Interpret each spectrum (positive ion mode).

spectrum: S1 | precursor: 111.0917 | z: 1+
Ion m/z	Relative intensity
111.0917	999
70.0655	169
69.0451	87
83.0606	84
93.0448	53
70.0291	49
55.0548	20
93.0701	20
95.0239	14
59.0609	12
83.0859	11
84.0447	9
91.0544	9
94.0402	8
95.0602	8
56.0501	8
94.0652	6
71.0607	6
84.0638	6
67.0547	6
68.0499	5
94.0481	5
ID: Ion formula C6H11N2+; adduct and structure open. Confidence 1.00. Observed at 11.8 min.
Peak assignments: 55.0548 C4H7+ loss of C2H4N2; 56.0501 C3H6N+ loss of C3H5N; 59.0609 C2H7N2+ loss of C4H4; 69.0451 C3H5N2+ loss of C3H6; 70.0655 C4H8N+ loss of C2H3N; 83.0606 C4H7N2+ loss of C2H4; 95.0602 C5H7N2+ loss of CH4; 111.0917 precursor

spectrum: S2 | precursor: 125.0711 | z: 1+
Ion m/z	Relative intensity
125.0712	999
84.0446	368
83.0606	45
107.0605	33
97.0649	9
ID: Ion formula C6H9N2O+; adduct and structure open. Confidence 1.00. Observed at 11.8 min.
Peak assignments: 83.0606 C4H7N2+ loss of C2H2O; 84.0446 C4H6NO+ loss of C2H3N; 107.0605 C6H7N2+ loss of H2O; 125.0712 precursor

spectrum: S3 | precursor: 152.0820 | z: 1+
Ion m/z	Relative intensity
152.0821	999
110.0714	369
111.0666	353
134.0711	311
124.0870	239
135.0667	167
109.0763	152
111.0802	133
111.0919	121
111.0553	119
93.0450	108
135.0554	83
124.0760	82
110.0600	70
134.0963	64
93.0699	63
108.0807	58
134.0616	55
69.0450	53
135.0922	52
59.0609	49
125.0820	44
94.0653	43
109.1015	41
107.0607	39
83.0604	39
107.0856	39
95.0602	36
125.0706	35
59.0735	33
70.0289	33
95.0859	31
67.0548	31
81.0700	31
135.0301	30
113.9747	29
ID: Ion formula C7H10N3O+; adduct and structure open. Confidence 0.99. Observed at 11.8 min.
Peak assignments: 59.0609 C2H7N2+ loss of C5H3NO; 67.0548 C5H7+ loss of C2H3N3O; 69.0450 C3H5N2+ loss of C4H5NO; 70.0289 C3H4NO+ loss of C4H6N2; 81.0700 C6H9+ loss of CHN3O; 83.0604 C4H7N2+ loss of C3H3NO; 93.0450 C5H5N2+ loss of C2H5NO; 94.0653 C6H8N+ loss of CH2N2O; 95.0602 C5H7N2+ loss of C2H3NO; 107.0607 C6H7N2+ loss of CH3NO; 109.0763 C6H9N2+ loss of HNCO; 110.0600 C6H8NO+ loss of CH2N2; 110.0714 C5H8N3+ loss of C2H2O; 111.0553 C5H7N2O+ loss of C2H3N; 124.0870 C6H10N3+ loss of CO; 125.0706 C6H9N2O+ loss of HCN; 134.0711 C7H8N3+ loss of H2O; 135.0554 C7H7N2O+ loss of NH3; 152.0821 precursor

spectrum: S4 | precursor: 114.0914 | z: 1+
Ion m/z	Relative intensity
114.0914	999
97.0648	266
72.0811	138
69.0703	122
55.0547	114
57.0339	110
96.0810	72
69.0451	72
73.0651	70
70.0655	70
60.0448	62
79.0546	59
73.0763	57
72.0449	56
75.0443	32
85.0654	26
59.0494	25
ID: Ion formula C6H12NO+; adduct and structure open. Confidence 1.00. Observed at 11.8 min.
Peak assignments: 55.0547 C4H7+ loss of C2H5NO; 57.0339 C3H5O+ loss of C3H7N; 59.0494 C3H7O+ loss of C3H5N; 60.0448 C2H6NO+ loss of C4H6; 69.0703 C5H9+ loss of CH3NO; 70.0655 C4H8N+ loss of C2H4O; 72.0449 C3H6NO+ loss of C3H6; 72.0811 C4H10N+ loss of C2H2O; 73.0651 C4H9O+ loss of C2H3N; 79.0546 C6H7+ loss of H2O + NH3; 85.0654 C5H9O+ loss of CH3N; 96.0810 C6H10N+ loss of H2O; 97.0648 C6H9O+ loss of NH3; 114.0914 precursor

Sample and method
Organism: Pseudomonas psychrophila
Acquired on: Q Exactive
Preparation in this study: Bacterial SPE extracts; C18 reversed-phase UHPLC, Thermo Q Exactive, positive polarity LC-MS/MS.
Sample: method: C18 RP, positive, Q Exactive
Data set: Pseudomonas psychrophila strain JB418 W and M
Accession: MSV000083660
